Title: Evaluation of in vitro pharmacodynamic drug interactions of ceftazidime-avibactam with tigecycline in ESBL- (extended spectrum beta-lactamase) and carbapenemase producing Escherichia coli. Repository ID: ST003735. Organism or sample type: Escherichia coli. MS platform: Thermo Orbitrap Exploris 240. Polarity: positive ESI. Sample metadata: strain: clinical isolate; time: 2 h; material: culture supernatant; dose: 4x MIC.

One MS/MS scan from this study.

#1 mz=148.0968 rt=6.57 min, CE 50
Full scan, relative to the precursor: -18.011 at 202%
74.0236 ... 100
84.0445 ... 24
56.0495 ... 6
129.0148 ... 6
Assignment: The ion is C6H14NO3+.
Peaks: 56.0495 C3H6N+; 74.0236 C2H4NO2+; 84.0445 C4H6NO+
